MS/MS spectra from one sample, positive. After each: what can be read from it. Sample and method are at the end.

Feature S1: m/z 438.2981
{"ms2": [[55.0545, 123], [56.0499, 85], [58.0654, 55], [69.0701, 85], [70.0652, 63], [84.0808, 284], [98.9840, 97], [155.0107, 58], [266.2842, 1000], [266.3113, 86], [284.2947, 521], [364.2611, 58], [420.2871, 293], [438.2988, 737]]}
Tentative: LPE O-16:1 (C21H44NO6P, [M+H]+). The chain is known only by its carbons and double bonds. Retention time: 7.7 min.
Peak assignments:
  m/z 84.0808 C5H10N+
  m/z 98.9840 H4O4P+
  m/z 155.0107 C3H8O5P+
  m/z 266.2842 C18H36N+ (C3H9O6P lost)
  m/z 284.2947 C18H38NO+ (C3H7O5P lost)
  m/z 364.2611 C18H39NO4P+ (C3H6O2 lost)
  m/z 438.2988 precursor

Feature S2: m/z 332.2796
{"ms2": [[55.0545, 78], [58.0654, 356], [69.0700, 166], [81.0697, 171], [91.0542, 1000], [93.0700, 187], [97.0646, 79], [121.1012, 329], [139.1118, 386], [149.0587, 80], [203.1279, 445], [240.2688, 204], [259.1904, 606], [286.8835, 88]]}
Ion formula C18H38NO4+; adduct and structure open. Class: Fatty Acyls. Confidence 0.99. Retention time: 7.1 min.
Peak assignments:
  m/z 55.0545 C4H7+
  m/z 69.0700 C5H9+
  m/z 81.0697 C6H9+
  m/z 91.0542 C7H7+
  m/z 93.0700 C7H9+
  m/z 97.0646 C6H9O+
  m/z 121.1012 C9H13+
  m/z 139.1118 C9H15O+ (C9H23NO3 lost)
  m/z 203.1279 C10H19O4+ (C8H19N lost)
  m/z 240.2688 C16H34N+ (C2H4O4 lost)
  m/z 259.1904 C14H27O4+ (C4H11N lost)

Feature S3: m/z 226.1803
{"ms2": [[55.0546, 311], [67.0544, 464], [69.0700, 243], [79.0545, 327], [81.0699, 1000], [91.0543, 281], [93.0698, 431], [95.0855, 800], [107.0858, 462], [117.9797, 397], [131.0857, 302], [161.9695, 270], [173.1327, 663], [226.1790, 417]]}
Ion formula C13H24NO2+; adduct and structure open. Confidence 1.00. Retention time: 8.8 min.
Peak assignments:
  m/z 55.0546 C4H7+ (C9H17NO2 lost)
  m/z 67.0544 C5H7+ (C8H17NO2 lost)
  m/z 69.0700 C5H9+ (C8H15NO2 lost)
  m/z 79.0545 C6H7+ (C7H17NO2 lost)
  m/z 81.0699 C6H9+ (C7H15NO2 lost)
  m/z 91.0543 C7H7+ (C6H17NO2 lost)
  m/z 93.0698 C7H9+ (C6H15NO2 lost)
  m/z 95.0855 C7H11+ (C6H13NO2 lost)
  m/z 107.0858 C8H11+ (C5H13NO2 lost)
  m/z 131.0857 C10H11+ (C3H13NO2 lost)
  m/z 173.1327 C13H17+ (2 H2O + NH3 lost)
  m/z 226.1790 precursor

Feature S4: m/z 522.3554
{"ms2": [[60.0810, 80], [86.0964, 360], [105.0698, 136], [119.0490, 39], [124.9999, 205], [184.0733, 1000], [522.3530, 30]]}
Level 3: LPC 18:1 | C26H52NO7P | [M+H]+. Double-bond position and branching are not determined. Retention time: 7.6 min.
Peak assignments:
  m/z 60.0810 C3H10N+
  m/z 86.0964 C5H12N+
  m/z 105.0698 C8H9+
  m/z 124.9999 C2H6O4P+
  m/z 184.0733 C5H15NO4P+
  m/z 522.3530 precursor

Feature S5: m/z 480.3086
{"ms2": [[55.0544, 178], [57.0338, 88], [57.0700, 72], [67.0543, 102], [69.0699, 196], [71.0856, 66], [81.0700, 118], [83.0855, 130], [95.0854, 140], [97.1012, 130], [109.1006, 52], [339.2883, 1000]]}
Level 3: LPE 18:1 | C23H46NO7P | [M+H]+. Retention time: 7.6 min.
Peak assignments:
  m/z 55.0544 C4H7+
  m/z 57.0338 C3H5O+
  m/z 57.0700 C4H9+
  m/z 67.0543 C5H7+
  m/z 69.0699 C5H9+
  m/z 71.0856 C5H11+
  m/z 81.0700 C6H9+
  m/z 83.0855 C6H11+
  m/z 95.0854 C7H11+
  m/z 97.1012 C7H13+
  m/z 109.1006 C8H13+
  m/z 339.2883 C21H39O3+ (C2H8NO4P lost)

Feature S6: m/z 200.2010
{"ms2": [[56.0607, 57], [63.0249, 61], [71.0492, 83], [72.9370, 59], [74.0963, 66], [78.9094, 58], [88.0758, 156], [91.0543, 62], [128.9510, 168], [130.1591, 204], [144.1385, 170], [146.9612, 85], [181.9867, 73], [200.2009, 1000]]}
Likely formula C12H25NO ([M+H]+, ion C12H26NO+). Confidence 0.93. Retention time: 7.2 min.
Candidates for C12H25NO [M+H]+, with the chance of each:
  17% Dodecanamide, CCCCCCCCCCCC(N)=O
  3% N-butyl-N-(2-methylpropyl)butanamide, CCCCN(CC(C)C)C(=O)CCC
  80% other
Peak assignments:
  m/z 71.0492 C4H7O+ (C8H19N lost)
  m/z 74.0963 C4H12N+ (C8H14O lost)
  m/z 88.0758 C4H10NO+ (C8H16 lost)
  m/z 130.1591 C8H20N+ (C4H6O lost)
  m/z 144.1385 C8H18NO+ (C4H8 lost)
  m/z 200.2009 precursor

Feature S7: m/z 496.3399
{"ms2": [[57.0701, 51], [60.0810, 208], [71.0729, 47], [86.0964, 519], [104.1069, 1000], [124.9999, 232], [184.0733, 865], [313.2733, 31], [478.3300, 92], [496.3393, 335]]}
Lipid: LPC 16:0 (C24H50NO7P, [M+H]+). Retention time: 7.6 min.
Peak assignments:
  m/z 57.0701 C4H9+
  m/z 60.0810 C3H10N+
  m/z 86.0964 C5H12N+
  m/z 104.1069 C5H14NO+
  m/z 124.9999 C2H6O4P+
  m/z 184.0733 C5H15NO4P+
  m/z 478.3300 C24H49NO6P+ (H2O lost)
  m/z 496.3393 precursor

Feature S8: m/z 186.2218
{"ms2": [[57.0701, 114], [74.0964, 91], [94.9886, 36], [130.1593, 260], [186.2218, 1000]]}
Ion formula C12H28N+; adduct and structure open. Class: Organonitrogen compounds. Confidence 1.00. Retention time: 9.8 min.
Peak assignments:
  m/z 57.0701 C4H9+ (C8H19N lost)
  m/z 74.0964 C4H12N+ (C8H16 lost)
  m/z 130.1593 C8H20N+ (C4H8 lost)
  m/z 186.2218 precursor

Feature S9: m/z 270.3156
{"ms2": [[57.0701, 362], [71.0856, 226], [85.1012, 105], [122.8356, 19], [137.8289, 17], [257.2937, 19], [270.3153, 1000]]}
Ion formula C18H40N+; adduct and structure open. Class: Organonitrogen compounds. Confidence 1.00. Retention time: 7.4 min.
Peak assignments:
  m/z 57.0701 C4H9+
  m/z 71.0856 C5H11+ (C13H29N lost)
  m/z 85.1012 C6H13+ (C12H27N lost)
  m/z 270.3153 precursor

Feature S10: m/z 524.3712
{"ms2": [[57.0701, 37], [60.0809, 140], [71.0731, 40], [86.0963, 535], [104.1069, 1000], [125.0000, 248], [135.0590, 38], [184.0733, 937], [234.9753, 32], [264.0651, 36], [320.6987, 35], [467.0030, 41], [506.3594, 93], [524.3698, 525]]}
Fragments are those of a lysophosphatidylcholine. Mass fits LPC 18:0, C26H54NO7P, as [M+H]+. The spectrum gives chain length, not branching or attachment site. Retention time: 8.2 min.
Peak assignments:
  m/z 60.0809 C3H10N+
  m/z 86.0963 C5H12N+
  m/z 104.1069 C5H14NO+
  m/z 125.0000 C2H6O4P+
  m/z 184.0733 C5H15NO4P+
  m/z 506.3594 C26H53NO6P+ (H2O lost)
  m/z 524.3698 precursor

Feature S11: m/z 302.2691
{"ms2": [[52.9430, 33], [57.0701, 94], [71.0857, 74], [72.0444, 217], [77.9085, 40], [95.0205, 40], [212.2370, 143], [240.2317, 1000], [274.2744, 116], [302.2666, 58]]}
Likely formula C17H35NO3 ([M+H]+, ion C17H36NO3+). Confidence 0.92. Retention time: 7.6 min.
Peak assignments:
  m/z 57.0701 C4H9+
  m/z 71.0857 C5H11+
  m/z 72.0444 C3H6NO+
  m/z 212.2370 C14H30N+ (C3H6O3 lost)
  m/z 240.2317 C15H30NO+ (C2H6O2 lost)
  m/z 274.2744 C16H36NO2+ (CO lost)
  m/z 302.2666 precursor

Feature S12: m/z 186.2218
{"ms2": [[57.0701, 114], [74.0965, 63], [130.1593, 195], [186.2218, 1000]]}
Ion formula C12H28N+; adduct and structure open. Confidence 1.00. Retention time: 9.4 min.
Peak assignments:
  m/z 57.0701 C4H9+ (C8H19N lost)
  m/z 74.0965 C4H12N+ (C8H16 lost)
  m/z 130.1593 C8H20N+ (C4H8 lost)
  m/z 186.2218 precursor

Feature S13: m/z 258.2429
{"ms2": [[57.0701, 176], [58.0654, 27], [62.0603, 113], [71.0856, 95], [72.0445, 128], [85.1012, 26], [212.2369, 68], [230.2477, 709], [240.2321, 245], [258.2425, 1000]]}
Likely formula C15H31NO2 ([M+H]+, ion C15H32NO2+). Class: Carboxylic acids and derivatives. Confidence 0.93. Retention time: 7.5 min.
Candidates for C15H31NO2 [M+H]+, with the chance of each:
  20% CCCCCCCCCCCCN(C=O)CCO (in silico)
  80% other
Peak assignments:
  m/z 57.0701 C4H9+
  m/z 62.0603 C2H8NO+ (C13H24O lost)
  m/z 71.0856 C5H11+ (C10H21NO2 lost)
  m/z 72.0445 C3H6NO+ (C12H26O lost)
  m/z 212.2369 C14H30N+ (CH2O2 lost)
  m/z 230.2477 C14H32NO+ (CO lost)
  m/z 240.2321 C15H30NO+ (H2O lost)
  m/z 258.2425 precursor

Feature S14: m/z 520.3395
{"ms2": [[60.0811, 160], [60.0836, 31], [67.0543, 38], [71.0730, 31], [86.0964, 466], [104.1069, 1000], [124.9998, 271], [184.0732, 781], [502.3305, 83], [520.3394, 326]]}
[M+H]+ of LPC 18:2, C26H50NO7P (rule-based lipid annotation). Double-bond position and branching are not determined. Retention time: 7.3 min.
Peak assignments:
  m/z 60.0811 C3H10N+
  m/z 86.0964 C5H12N+
  m/z 104.1069 C5H14NO+
  m/z 124.9998 C2H6O4P+
  m/z 184.0732 C5H15NO4P+
  m/z 502.3305 C26H49NO6P+ (H2O lost)
  m/z 520.3394 precursor

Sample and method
MS platform: Q Exactive
Run type: blank
Project: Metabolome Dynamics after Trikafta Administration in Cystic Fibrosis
